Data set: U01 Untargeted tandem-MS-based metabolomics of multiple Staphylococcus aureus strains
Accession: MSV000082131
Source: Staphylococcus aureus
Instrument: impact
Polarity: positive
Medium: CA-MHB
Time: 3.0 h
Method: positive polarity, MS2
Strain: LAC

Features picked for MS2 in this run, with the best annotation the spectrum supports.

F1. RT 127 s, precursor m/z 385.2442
top (above 60% of base peak)	183.1492 [C10H19N2O+] / 286.1761
high (25-60%)	189.1233 [C8H17N2O3+] / 211.1440 [C11H19N2O2+]
mid (5-25%)	169.1341 [C9H17N2O+] / 184.1526 / 197.1278 [C10H17N2O2+] / 287.1805 / 385.2465 [C18H33N4O5+ (precursor)]
low (below 5%)	86.0952 / 98.0602 / 170.1361 / 198.1328 / 212.1495 / 288.1819
Assignment: Ion C18H33N4O5+, likely [M+H]+ of C18H32N4O5; structure open.
Structure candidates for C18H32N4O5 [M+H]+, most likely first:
  CC(C)CC(NC(=O)C1CCCN1C(=O)C(N)C(C)C)C(=O)NCC(=O)O (in silico) (0.17)
  CCC(C)C(NC(=O)C1CCCN1C(=O)C(N)C(C)C)C(=O)NCC(=O)O (in silico) (0.05)
  none of these (0.78)

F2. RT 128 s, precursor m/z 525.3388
top (above 60% of base peak)	341.2181 [C16H29N4O4+]
high (25-60%)	244.1659
mid (5-25%)	147.1129 [C6H15N2O2+] / 157.1334 [C8H17N2O+] / 226.1551 / 245.1701 / 342.2217 / 525.3428 [C25H45N6O6+ (precursor)]
low (below 5%)	129.0998 / 185.1263 / 195.1138 / 323.2128
Assignment: Ion C25H45N6O6+, likely [M+H]+ of C25H44N6O6; structure open. Likely class: Polypeptides.
Structure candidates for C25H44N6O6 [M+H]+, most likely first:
  CCC(C)C(NC(=O)C(C)N)C(=O)N1CCCC1C(=O)N1CCCC1C(=O)NC(CCCCN)C(=O)O (in silico) (0.15)
  CC(C)CC(NC(=O)C(C)N)C(=O)N1CCCC1C(=O)N1CCCC1C(=O)NC(CCCCN)C(=O)O (in silico) (0.09)
  none of these (0.76)

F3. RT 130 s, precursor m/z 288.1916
top (above 60% of base peak)	86.0955 [C5H12N+] / 118.0855 [C5H12NO2+] / 129.1020 [C6H13N2O+]
mid (5-25%)	87.0986 / 119.0878 / 143.1183 [C7H15N2O+] / 157.0956 [C7H13N2O2+] / 171.1124 [C8H15N2O2+] / 175.1072 [C7H15N2O3+]
low (below 5%)	130.1037 / 155.0828 / 176.1081
Assignment: Ion C13H26N3O4+, likely [M+H]+ of C13H25N3O4; structure open.
Structure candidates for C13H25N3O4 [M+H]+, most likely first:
  Gly-Val-Leu, CC(C)CC(NC(=O)C(NC(=O)CN)C(C)C)C(=O)O (0.10)
  Gly-Leu-Val, CC(C)CC(NC(=O)CN)C(=O)NC(C(=O)O)C(C)C (0.08)
  Leu-Gly-Val, CC(C)CC(N)C(=O)NCC(=O)NC(C(=O)O)C(C)C (0.07)
  Gly-Ile-Val, CCC(C)C(NC(=O)CN)C(=O)NC(C(=O)O)C(C)C (0.06)
  Gly-Val-Ile, CCC(C)C(NC(=O)C(NC(=O)CN)C(C)C)C(=O)O (0.05)
  none of these (0.64)

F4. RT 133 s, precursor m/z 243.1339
top (above 60% of base peak)	84.0439 [C4H6NO+] / 197.1277 [C10H17N2O2+ (CH2O2 lost)]
high (25-60%)	86.0963 [C5H12N+] / 141.1041 / 157.1064 / 169.1351 / 198.1323
mid (5-25%)	84.0813 [C5H10N+] / 108.0775 / 110.0567 / 110.0712 / 110.0918 / 111.0763 / 113.1090 / 120.0778 / 120.0932 / 123.1129 / 124.0390 [C6H6NO2+] / 124.1113 [C8H14N+] / 125.0705 [C6H9N2O+] / 129.0642 [C5H9N2O2+] / 129.1000 / 134.0954 [C9H12N+] / 138.0913 [C8H12NO+] / 141.0612 / 142.1089 / 151.1291 / 152.1087 / 171.0468 / 177.1398 / 190.1349 / 197.0981 / 199.0378 / 211.1552 / 225.1257
Assignment: Ion C11H19N2O4+, likely [M+H]+ of C11H18N2O4; structure open.
Structure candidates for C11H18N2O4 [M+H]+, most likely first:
  Pyroglutamylleucine, CC(C)CC(NC(=O)C1CCC(=O)N1)C(=O)O (0.29)
  PyroglutamylIsoleucine, CCC(C)C(NC(=O)C1CCC(=O)N1)C(=O)O (0.03)
  none of these (0.68)

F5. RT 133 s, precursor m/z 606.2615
top (above 60% of base peak)	203.1027 [C8H15N2O4+] / 245.0760 [C9H13N2O6+]
high (25-60%)	217.0816 [C8H13N2O5+] / 231.0976 [C9H15N2O5+] / 243.1338 [C11H19N2O4+] / 346.1246 [C13H20N3O8+]
mid (5-25%)	101.0692 / 102.0534 / 129.1029 [C6H13N2O+] / 132.1008 [C6H14NO2+] / 140.0710 [C7H10NO2+] / 171.1110 [C8H15N2O2+] / 175.1088 / 181.0610 [C8H9N2O3+] / 183.1510 / 185.0930 / 197.1271 [C10H17N2O2+] / 200.0562 [C9H6N5O+] / 213.0844 / 218.0836 / 227.0656 [C9H11N2O5+] / 232.1030 / 246.0793 / 261.1453 / 274.1356 [C6H20N5O7+] / 288.1918 / 328.1139 / 347.1296 / 357.2455 [C17H33N4O4+] / 358.1595 [C15H24N3O7+] / 374.1216 / 376.1726 / 475.1666 / 476.1672 / 588.2493 [C24H38N5O12+ (H2O lost)] / 606.2610 [C24H40N5O13+ (precursor)]
Assignment: Ion C24H40N5O13+, likely [M+H]+ of C24H39N5O13; structure open.
Structure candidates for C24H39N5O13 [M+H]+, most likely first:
  CCC(C)C(NC(=O)C(CCC(=O)O)NC(=O)C(CC(=O)O)NC(=O)C(CCC(=O)O)NC(=O)C(N)C(C)O)C(=O)O (in silico) (0.06)
  CC(C)CC(NC(=O)C(CCC(=O)O)NC(=O)C(CC(=O)O)NC(=O)C(CCC(=O)O)NC(=O)C(N)C(C)O)C(=O)O (in silico) (0.04)
  none of these (0.90)

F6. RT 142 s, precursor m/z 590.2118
top (above 60% of base peak)	148.0600 / 167.0815 [C8H11N2O2+] / 219.0974 [C8H15N2O5+] / 243.0800 / 372.1218
high (25-60%)	102.0546 [C4H8NO2+] / 201.0878 / 215.0849
mid (5-25%)	84.0436 [C4H6NO+] / 130.0495 [C5H8NO3+] / 155.0803 [C7H11N2O2+] / 168.0860 / 173.0925 [C7H13N2O3+] / 183.0760 [C8H11N2O3+] / 184.0609 / 195.0754 [C9H11N2O3+] / 216.0866 / 220.1020 / 244.0824 / 312.1195 / 324.1195 / 330.1313 / 344.1268 / 348.1381 / 373.1238 / 374.1192 / 443.1571 / 444.1604
low (below 5%)	217.1173 / 245.0756 [C9H13N2O6+] / 284.1259 / 289.0844 / 349.1469 / 354.1092 / 397.1526 / 425.1462
Assignment: Ion C23H36N5O11S+, likely [M+H]+ of C23H35N5O11S; structure open.
Structure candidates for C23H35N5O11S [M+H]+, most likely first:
  CSCCC(NC(=O)C1CCC(=O)N1)C(=O)NC(CCC(=O)O)C(=O)NC(C)C(=O)NC(CCC(=O)O)C(=O)O (in silico) (0.23)
  none of these (0.77)

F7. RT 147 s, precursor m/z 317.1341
top (above 60% of base peak)	84.0439 [C4H6NO+] / 130.0500 [C5H8NO3+] / 142.0854 [C7H12NO2+] / 175.1168
high (25-60%)	86.0936 / 102.0546 [C4H8NO2+] / 102.0893 / 136.0763 [C8H10NO+] / 148.0590 [C5H10NO4+] / 159.0571 / 171.0748 [C7H11N2O3+] / 219.0805 / 271.1796 / 288.2014
mid (5-25%)	84.0801 [C5H10N+] / 85.0238 / 88.0366 / 104.0537 / 116.0715 / 129.1011 [C6H13N2O+] / 130.0906 / 132.1014 [C6H14NO2+] / 141.0617 / 143.0861 / 143.1194 / 153.0639 [C7H9N2O2+] / 156.1103 / 158.0892 / 164.0830 / 169.0587 [C7H9N2O3+] / 173.1274 [C8H17N2O2+] / 181.0591 [C8H9N2O3+] / 181.1401 / 183.1499 [C10H19N2O+] / 184.1485 / 189.1209 [C8H17N2O3+]
Assignment: Ion C13H21N2O7+, likely [M+H]+ of C13H20N2O7; structure open.

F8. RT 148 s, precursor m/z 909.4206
top (above 60% of base peak)	215.1389 [C10H19N2O3+]
high (25-60%)	455.2130
mid (5-25%)	216.1425 / 456.2160
low (below 5%)	338.1351 / 437.2029
Assignment: Ion formula C40H61N8O16+; adduct and structure open.
Structure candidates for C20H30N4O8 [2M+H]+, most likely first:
  CC(C)C(NC(=O)C1CCCN1C(=O)C(CCC(=O)O)NC(=O)C1CCC(=O)N1)C(=O)O (in silico) (0.21)
  none of these (0.79)

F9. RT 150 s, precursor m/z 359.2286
top (above 60% of base peak)	183.1125 [C9H15N2O2+] / 228.1339 [C10H18N3O3+]
high (25-60%)	118.0853 [C5H12NO2+] / 182.1267 [C9H16N3O+] / 229.1180 [C10H17N2O4+]
mid (5-25%)	84.0438 [C4H6NO+] / 86.0946 / 101.0729 / 129.1015 [C6H13N2O+] / 131.1183 [C6H15N2O+] / 166.0849 [C9H12NO2+] / 180.1008 [C10H14NO2+] / 181.0614 [C8H9N2O3+] / 181.0975 [C9H13N2O2+] / 184.0961 [C9H14NO3+] / 197.1262 [C10H17N2O2+] / 208.0960 / 209.0544 / 211.1099 / 225.1242 / 226.1164 [C10H16N3O3+] / 230.1213 / 242.1516 / 246.1436 [C10H20N3O4+] / 272.1339
low (below 5%)	91.0536 [C7H7+] / 139.0475 / 155.1163 [C8H15N2O+] / 156.0763 [C6H10N3O2+] / 159.0957 / 169.1305 / 182.0995 / 201.1242 / 226.1508 / 227.0660 / 247.1383 [C9H19N4O4+]
Assignment: Ion C16H31N4O5+, likely [M+H]+ of C16H30N4O5; structure open.
Structure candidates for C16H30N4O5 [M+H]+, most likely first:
  Ile-Gln-Val, CCC(C)C(N)C(=O)NC(CCC(N)=O)C(=O)NC(C(=O)O)C(C)C (0.18)
  Leu-Gln-Val, CC(C)CC(N)C(=O)NC(CCC(N)=O)C(=O)NC(C(=O)O)C(C)C (0.09)
  none of these (0.73)

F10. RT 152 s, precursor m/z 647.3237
top (above 60% of base peak)	199.1080 [C9H15N2O3+] / 304.1492 [C12H22N3O6+]
high (25-60%)	171.1124 [C8H15N2O2+] / 181.0973 [C9H13N2O2+] / 203.1028 / 231.0972 / 314.1709 / 459.2442
mid (5-25%)	187.1461 [C14H19+] / 189.0854 [C7H13N2O4+] / 197.1301 [C15H17+] / 200.1101 / 207.0974 / 215.1395 [C10H19N2O3+] / 217.1184 / 232.1011 / 261.1447 / 268.1310 [C17H18NO2+] / 286.1412 [C17H20NO3+] / 294.1823 / 305.1523 / 312.1921 / 362.1901 [C15H28N3O7+] / 369.1756 / 387.1834 / 388.1693 [C16H26N3O8+] / 417.2339 / 441.2363 [C25H33N2O5+] / 460.2498 / 482.2624 / 647.3213 [C27H47N6O12+ (precursor)]
low (below 5%)	161.0904 [C6H13N2O3+] / 225.1251 [C16H17O+] / 235.1195 / 310.1380 [C14H20N3O5+] / 344.1838
Assignment: Ion C27H47N6O12+, likely [M+H]+ of C27H46N6O12; structure open.

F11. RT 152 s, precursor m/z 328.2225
top (above 60% of base peak)	229.1526 [C11H21N2O3+ (C5H9NO lost)]
high (25-60%)	86.0962 [C5H12N+] / 116.0702 [C5H10NO2+] / 185.1644 [C10H21N2O+]
mid (5-25%)	84.0487 / 87.0882 / 87.1014 / 110.0737 / 129.1021 [C6H13N2O+] / 130.0670 / 130.0862 [C6H12NO2+] / 147.1149 [C11H15+] / 175.0908 / 183.1474 [C10H19N2O+] / 184.1531 / 186.1654 / 188.0698 / 197.1293 / 203.0833 / 204.1378 [C13H18NO+] / 213.1633 / 221.1023 / 226.1526 [C11H20N3O2+] / 230.1557 / 244.1662 / 245.1661 / 252.1113
low (below 5%)	120.0799 [C8H10N+] / 122.0706 [C6H8N3+] / 136.0724 / 158.0618 / 166.0944 / 185.1302 [C14H17+] / 230.1255 / 231.1648 / 266.1750 [C15H24NO3+ (CH6N2O lost)]
Assignment: Ion C16H30N3O4+, likely [M+H]+ of C16H29N3O4; structure open.
Structure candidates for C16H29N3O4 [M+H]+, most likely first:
  Val-Leu-Pro, CC(C)CC(NC(=O)C(N)C(C)C)C(=O)N1CCCC1C(=O)O (0.06)
  Diprotin B, CC(C)CC(NC(=O)C1CCCN1C(=O)C(N)C(C)C)C(=O)O (0.04)
  Val-Ile-Pro, CCC(C)C(NC(=O)C(N)C(C)C)C(=O)N1CCCC1C(=O)O (0.04)
  none of these (0.86)

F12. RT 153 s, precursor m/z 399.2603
top (above 60% of base peak)	183.1493 [C10H19N2O+]
high (25-60%)	211.1445 [C11H19N2O2+] / 300.1914 [C14H26N3O4+ (C5H9NO lost)]
mid (5-25%)	86.0961 [C5H12N+] / 110.0712 [C5H8N3+] / 129.0995 / 130.0485 [C5H8NO3+] / 154.0880 / 166.0613 [C7H8N3O2+] / 169.1342 / 184.1506 / 197.1289 [C10H17N2O2+] / 203.1395 [C9H19N2O3+] / 215.1396 [C10H19N2O3+] / 217.1166 [C9H17N2O4+] / 227.1038 / 244.1283 [C10H18N3O4+] / 301.1942 / 399.2614 [C19H35N4O5+ (precursor)]
low (below 5%)	84.0822 / 116.0704 / 126.0555 [C6H8NO2+] / 147.0769 [C5H11N2O3+] / 156.0795 / 198.1253 / 204.1403 / 212.1483 / 233.1228 / 234.1230 / 235.1556 / 249.0954 / 251.1512 / 281.2024 / 282.1792 / 323.1477 / 351.1413
Assignment: Ion C19H35N4O5+, likely [M+H]+ of C19H34N4O5; structure open. Likely class: Polypeptides.
